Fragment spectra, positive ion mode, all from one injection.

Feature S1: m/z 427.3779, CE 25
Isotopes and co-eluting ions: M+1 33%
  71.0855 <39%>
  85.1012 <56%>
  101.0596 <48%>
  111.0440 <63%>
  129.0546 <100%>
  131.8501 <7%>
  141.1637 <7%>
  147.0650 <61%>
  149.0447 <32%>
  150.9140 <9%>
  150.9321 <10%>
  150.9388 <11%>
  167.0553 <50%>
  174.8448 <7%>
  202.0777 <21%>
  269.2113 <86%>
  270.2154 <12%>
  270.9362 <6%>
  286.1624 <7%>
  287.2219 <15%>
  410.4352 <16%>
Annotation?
Likely formula C26H50O4 ([M+H]+, ion C26H51O4+). Class: Fatty Acyls. Confidence 0.99. Retention 22.7 min.
Possible structures for C26H50O4 [M+H]+ (probability): 21% bis(8-methylnonyl) hexanedioate, CC(C)CCCCCCCOC(=O)CCCCC(=O)OCCCCCCCC(C)C; 5% didecyl hexanedioate, CCCCCCCCCCOC(=O)CCCCC(=O)OCCCCCCCCCC; 4% CC(C)CCCC(C)CCOC(=O)CCCCC(=O)OCCC(C)CCCC(C)C (in silico); 4% bis(5-methyl-2-propan-2-ylhexyl) hexanedioate, CC(C)CCC(COC(=O)CCCCC(=O)OCC(CCC(C)C)C(C)C)C(C)C; 4% bis(2-ethyloctyl) hexanedioate, CCCCCCC(CC)COC(=O)CCCCC(=O)OCC(CC)CCCCCC; 62% none of these

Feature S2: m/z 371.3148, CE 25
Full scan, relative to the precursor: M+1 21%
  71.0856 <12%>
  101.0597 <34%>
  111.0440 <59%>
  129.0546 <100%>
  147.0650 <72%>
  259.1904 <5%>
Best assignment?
[M+H]+, C22H42O4, CCCCC(CC)COC(=O)CCCCC(=O)OCC(CC)CCCC, Di(2-ethylhexyl) adipate [level 2]. (Fatty Acyls). Retention 22.7 min.

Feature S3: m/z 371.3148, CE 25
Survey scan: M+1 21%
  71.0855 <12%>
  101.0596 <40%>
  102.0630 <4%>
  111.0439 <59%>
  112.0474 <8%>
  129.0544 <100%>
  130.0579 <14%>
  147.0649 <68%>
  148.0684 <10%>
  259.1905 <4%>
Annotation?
[M+H]+ of Di(2-ethylhexyl) adipate (C22H42O4); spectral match. C(CC)(CCCC)COC(=O)CCCCC(=O)OCC(CC)CCCC. (Lipids and lipid-like molecules / Fatty Acyls). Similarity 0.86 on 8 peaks. Retention 22.7 min.

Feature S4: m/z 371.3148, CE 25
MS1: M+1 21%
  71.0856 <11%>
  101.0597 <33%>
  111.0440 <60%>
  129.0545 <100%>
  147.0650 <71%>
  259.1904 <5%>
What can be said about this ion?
Neutral formula C22H42O4 ([M+H]+); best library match Di(2-ethylhexyl) adipate, SMILES C(C)CCC(CC)COC(=O)CCCCC(=O)OCC(CC)CCCC. Class: Lipids and lipid-like molecules / Fatty Acyls. Retention 22.8 min.

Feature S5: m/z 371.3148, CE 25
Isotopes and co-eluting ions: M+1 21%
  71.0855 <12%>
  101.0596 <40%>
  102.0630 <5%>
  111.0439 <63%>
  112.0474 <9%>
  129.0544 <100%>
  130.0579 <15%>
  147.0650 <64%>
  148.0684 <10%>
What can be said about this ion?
Assigned ions: 147.0650 C6H11O4+, 129.0544 C6H9O3+, 111.0439 C6H7O2+, 101.0596 C5H9O2+. Putatively Di(2-ethylhexyl) adipate (C22H42O4, [M+H]+): CCCCC(CC)COC(=O)CCCCC(=O)OCC(CC)CCCC. (Lipids and lipid-like molecules > Fatty Acyls). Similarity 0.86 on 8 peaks. Retention 22.8 min.

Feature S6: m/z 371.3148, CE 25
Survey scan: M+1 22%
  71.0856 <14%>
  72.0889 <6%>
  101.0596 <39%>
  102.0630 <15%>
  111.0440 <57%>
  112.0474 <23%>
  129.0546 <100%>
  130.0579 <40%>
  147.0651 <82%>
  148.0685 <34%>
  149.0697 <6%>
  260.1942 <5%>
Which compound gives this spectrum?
[M+H]+ of C22H42O4. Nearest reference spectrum Di(2-ethylhexyl) adipate, CCCCC(CC)COC(=O)CCCCC(=O)OCC(CC)CCCC; the fit is partial, so an isomer is as likely. Compound class: Fatty Acyls. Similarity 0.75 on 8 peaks. Retention 22.8 min.

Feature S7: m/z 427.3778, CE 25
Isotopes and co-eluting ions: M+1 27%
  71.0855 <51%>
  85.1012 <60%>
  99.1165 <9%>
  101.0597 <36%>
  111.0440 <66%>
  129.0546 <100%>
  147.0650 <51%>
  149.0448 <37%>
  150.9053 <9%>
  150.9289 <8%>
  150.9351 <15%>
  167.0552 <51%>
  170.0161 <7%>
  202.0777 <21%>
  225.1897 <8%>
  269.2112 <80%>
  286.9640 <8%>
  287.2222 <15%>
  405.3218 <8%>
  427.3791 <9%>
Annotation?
Likely formula C26H50O4 ([M+H]+, ion C26H51O4+). Class: Fatty Acyls. Confidence 0.99. Retention 22.9 min.
Possible structures for C26H50O4 [M+H]+ (probability): 21% bis(8-methylnonyl) hexanedioate, CC(C)CCCCCCCOC(=O)CCCCC(=O)OCCCCCCCC(C)C; 5% didecyl hexanedioate, CCCCCCCCCCOC(=O)CCCCC(=O)OCCCCCCCCCC; 4% CC(C)CCCC(C)CCOC(=O)CCCCC(=O)OCCC(C)CCCC(C)C (in silico); 4% bis(5-methyl-2-propan-2-ylhexyl) hexanedioate, CC(C)CCC(COC(=O)CCCCC(=O)OCC(CCC(C)C)C(C)C)C(C)C; 4% bis(2-ethyloctyl) hexanedioate, CCCCCCC(CC)COC(=O)CCCCC(=O)OCC(CC)CCCCCC; 62% none of these

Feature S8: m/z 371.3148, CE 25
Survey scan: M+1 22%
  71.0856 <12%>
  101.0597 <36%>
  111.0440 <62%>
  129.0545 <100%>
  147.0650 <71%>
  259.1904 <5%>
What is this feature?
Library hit: Di(2-ethylhexyl) adipate; C22H42O4; [M+H]+; CCCCC(CC)COC(=O)CCCCC(=O)OCC(CC)CCCC. (Lipids and lipid-like molecules / Fatty Acyls). Retention 23.0 min.

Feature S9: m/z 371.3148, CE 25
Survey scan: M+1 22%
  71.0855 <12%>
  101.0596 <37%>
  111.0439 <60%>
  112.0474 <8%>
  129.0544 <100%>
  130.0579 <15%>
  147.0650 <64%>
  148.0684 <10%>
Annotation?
Peaks explained: 147.0650 C6H11O4+, 129.0544 C6H9O3+, 111.0439 C6H7O2+. [M+H]+, C22H42O4, C(C)C(CCCC)COC(=O)CCCCC(=O)OCC(CC)CCCC, Di(2-ethylhexyl) adipate [level 2]. Class: Lipids and lipid-like molecules > Fatty Acyls. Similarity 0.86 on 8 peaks. Retention 23.0 min.

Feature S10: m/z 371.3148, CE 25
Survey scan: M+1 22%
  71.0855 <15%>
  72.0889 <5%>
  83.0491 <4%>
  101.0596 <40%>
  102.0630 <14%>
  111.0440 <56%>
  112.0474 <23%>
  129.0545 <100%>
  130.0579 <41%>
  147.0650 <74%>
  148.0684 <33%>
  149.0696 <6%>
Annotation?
Tentative: Di(2-ethylhexyl) adipate (C22H42O4, [M+H]+), CCCCC(CC)COC(=O)CCCCC(=O)OCC(CC)CCCC, or a close isomer. Class: Lipids and lipid-like molecules / Fatty Acyls. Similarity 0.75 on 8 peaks. Retention 23.0 min.

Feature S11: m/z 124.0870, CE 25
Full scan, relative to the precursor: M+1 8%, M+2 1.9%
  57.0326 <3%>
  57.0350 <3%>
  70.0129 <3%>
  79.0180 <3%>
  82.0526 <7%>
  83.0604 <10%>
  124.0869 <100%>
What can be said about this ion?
Ion formula C6H10N3+; adduct and structure open. Confidence 0.99. Retention 23.1 min.

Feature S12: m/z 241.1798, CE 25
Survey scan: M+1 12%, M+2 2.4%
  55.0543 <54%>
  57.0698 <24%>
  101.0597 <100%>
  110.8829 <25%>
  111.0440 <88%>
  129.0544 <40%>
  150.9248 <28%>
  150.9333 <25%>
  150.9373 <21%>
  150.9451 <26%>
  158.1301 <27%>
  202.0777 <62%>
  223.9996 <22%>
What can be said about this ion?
Ion formula C14H25O3+; adduct and structure open. Confidence 0.99. Retention 23.1 min.

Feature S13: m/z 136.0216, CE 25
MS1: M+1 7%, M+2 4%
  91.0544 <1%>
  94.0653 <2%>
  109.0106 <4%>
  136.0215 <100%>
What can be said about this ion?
Ion formula C7H6NS+; adduct and structure open. Confidence 0.97. Retention 23.2 min.

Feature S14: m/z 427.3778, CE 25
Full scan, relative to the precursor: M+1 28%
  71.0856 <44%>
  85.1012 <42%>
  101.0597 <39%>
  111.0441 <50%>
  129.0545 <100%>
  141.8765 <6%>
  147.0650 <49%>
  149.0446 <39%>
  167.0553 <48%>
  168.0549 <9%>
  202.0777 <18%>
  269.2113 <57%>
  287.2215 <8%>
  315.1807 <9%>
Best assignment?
Likely formula C26H50O4 ([M+H]+, ion C26H51O4+). Class: Fatty Acyls. Confidence 0.99. Retention 23.3 min.
Possible structures for C26H50O4 [M+H]+ (probability): 21% bis(8-methylnonyl) hexanedioate, CC(C)CCCCCCCOC(=O)CCCCC(=O)OCCCCCCCC(C)C; 5% didecyl hexanedioate, CCCCCCCCCCOC(=O)CCCCC(=O)OCCCCCCCCCC; 4% CC(C)CCCC(C)CCOC(=O)CCCCC(=O)OCCC(C)CCCC(C)C (in silico); 4% bis(5-methyl-2-propan-2-ylhexyl) hexanedioate, CC(C)CCC(COC(=O)CCCCC(=O)OCC(CCC(C)C)C(C)C)C(C)C; 4% bis(2-ethyloctyl) hexanedioate, CCCCCCC(CC)COC(=O)CCCCC(=O)OCC(CC)CCCCCC; 62% none of these

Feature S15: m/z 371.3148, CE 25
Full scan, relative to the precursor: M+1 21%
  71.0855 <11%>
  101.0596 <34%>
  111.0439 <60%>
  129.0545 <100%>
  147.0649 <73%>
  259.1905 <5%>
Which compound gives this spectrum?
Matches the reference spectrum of Di(2-ethylhexyl) adipate. Formula C22H42O4, ion [M+H]+, structure CCCCC(CC)COC(=O)CCCCC(=O)OCC(CC)CCCC. (Lipids and lipid-like molecules / Fatty Acyls). Retention 23.3 min.

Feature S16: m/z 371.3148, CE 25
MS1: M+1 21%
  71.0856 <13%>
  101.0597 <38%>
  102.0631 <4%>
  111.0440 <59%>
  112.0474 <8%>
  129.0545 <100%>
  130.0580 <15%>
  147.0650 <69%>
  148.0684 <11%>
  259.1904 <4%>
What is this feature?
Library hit: Di(2-ethylhexyl) adipate; C22H42O4; [M+H]+; CCCCC(CC)COC(=O)CCCCC(=O)OCC(CC)CCCC. (Fatty Acyls). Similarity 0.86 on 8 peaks. Retention 23.3 min.

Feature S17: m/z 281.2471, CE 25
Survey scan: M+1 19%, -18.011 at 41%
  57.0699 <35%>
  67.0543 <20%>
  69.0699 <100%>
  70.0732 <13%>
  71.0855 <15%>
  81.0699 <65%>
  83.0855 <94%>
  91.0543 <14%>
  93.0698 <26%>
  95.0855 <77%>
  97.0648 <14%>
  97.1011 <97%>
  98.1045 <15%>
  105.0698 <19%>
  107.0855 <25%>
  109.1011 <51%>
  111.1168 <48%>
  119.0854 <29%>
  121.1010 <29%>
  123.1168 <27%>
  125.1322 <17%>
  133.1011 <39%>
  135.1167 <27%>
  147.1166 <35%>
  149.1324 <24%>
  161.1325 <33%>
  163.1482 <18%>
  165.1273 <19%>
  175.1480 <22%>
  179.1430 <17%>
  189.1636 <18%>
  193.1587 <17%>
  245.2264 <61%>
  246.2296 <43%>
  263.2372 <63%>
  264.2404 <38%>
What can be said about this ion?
Fragment formulas: 97.1011 C7H13+, 83.0855 C6H11+, 69.0699 C5H9+. Ion formula C18H33O2+; adduct and structure open. Class: Fatty Acyls. Confidence 1.00. Retention 23.4 min.

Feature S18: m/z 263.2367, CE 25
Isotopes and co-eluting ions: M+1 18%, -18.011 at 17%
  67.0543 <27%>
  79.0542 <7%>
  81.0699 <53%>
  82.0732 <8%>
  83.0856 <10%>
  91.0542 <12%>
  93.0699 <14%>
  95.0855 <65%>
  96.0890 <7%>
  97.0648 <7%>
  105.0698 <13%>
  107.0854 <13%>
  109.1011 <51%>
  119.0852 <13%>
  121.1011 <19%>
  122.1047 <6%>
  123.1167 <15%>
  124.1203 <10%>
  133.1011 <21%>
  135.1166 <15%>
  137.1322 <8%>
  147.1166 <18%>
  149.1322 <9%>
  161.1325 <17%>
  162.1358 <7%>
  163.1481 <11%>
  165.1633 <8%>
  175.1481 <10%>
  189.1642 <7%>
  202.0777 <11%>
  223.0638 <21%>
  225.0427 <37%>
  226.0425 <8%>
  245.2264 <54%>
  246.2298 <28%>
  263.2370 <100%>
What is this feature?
Peaks explained: 245.2264 C18H29+, 109.1011 C8H13+, 95.0855 C7H11+, 81.0699 C6H9+. Ion formula C18H31O+; adduct and structure open. Class: Fatty Acyls. Confidence 1.00. Retention 23.4 min.

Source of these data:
Species: Homo sapiens
Instrument: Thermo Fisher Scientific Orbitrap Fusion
Material: infant stool
Extract: methanol
Clinical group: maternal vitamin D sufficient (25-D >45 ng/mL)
Sample metadata: vitamin d status: High; sample source: Infant Stool MS Ionization
Dataset: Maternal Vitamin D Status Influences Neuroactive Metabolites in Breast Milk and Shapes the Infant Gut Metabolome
